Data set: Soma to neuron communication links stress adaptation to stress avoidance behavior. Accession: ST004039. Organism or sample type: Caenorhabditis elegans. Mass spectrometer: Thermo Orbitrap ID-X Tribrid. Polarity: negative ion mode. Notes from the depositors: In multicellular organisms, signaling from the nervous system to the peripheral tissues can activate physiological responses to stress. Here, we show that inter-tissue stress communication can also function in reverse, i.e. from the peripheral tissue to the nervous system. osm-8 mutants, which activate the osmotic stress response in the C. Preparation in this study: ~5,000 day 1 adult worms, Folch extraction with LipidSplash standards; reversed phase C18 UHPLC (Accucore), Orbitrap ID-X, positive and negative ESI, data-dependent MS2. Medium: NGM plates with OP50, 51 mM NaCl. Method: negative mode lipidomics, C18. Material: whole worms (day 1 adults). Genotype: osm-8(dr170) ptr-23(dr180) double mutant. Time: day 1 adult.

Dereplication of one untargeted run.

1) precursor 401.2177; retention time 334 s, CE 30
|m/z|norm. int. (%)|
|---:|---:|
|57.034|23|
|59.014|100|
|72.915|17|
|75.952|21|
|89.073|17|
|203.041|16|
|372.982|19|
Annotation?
The ion is C20H33O8-.
Peak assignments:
- 57.034 C3H5O-
- 59.014 C2H3O2-

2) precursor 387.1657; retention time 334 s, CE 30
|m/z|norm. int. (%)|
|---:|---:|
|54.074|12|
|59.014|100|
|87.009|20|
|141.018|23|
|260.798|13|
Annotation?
The ion is C18H27O9-.
Peak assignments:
- 59.014 C2H3O2-
- 87.009 C3H3O3-

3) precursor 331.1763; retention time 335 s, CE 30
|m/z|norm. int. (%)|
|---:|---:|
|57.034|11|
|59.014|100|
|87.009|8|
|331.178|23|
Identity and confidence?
The ion is C16H27O7-.
Peak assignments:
- 57.034 C3H5O-
- 59.014 C2H3O2-
- 87.009 C3H3O3-
- 331.178 C16H27O7- precursor

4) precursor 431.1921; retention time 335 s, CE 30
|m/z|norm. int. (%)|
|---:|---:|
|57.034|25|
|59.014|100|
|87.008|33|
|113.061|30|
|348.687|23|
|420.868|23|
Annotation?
The ion is C20H31O10-.
Peak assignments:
- 57.034 C3H5O-
- 59.014 C2H3O2-
- 87.008 C3H3O3-
- 113.061 C6H9O2-

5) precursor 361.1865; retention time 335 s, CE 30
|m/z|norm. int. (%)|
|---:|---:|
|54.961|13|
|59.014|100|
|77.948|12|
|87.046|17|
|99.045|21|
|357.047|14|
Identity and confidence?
The ion is C17H29O8-.
Peak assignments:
- 59.014 C2H3O2-
- 87.046 C4H7O2-
- 99.045 C5H7O2-

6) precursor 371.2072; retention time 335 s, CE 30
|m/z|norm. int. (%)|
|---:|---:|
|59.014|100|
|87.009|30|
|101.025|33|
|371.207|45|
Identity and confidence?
The ion is C19H31O7-.
Peak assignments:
- 59.014 C2H3O2-
- 87.009 C3H3O3-
- 101.025 C4H5O3-
- 371.207 C19H31O7- precursor

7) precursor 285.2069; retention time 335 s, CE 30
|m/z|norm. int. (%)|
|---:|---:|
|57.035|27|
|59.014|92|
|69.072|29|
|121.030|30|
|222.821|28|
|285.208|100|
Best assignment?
The ion is C16H29O4-.
Peak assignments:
- 57.035 C3H5O-
- 59.014 C2H3O2-
- 69.072 C5H9-
- 121.030 C7H5O2-
- 285.208 C16H29O4- precursor

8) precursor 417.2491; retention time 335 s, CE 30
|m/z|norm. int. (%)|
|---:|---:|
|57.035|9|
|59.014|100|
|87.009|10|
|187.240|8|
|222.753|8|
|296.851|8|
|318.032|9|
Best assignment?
The ion is C21H37O8-.
Peak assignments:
- 57.035 C3H5O-
- 59.014 C2H3O2-
- 87.009 C3H3O3-
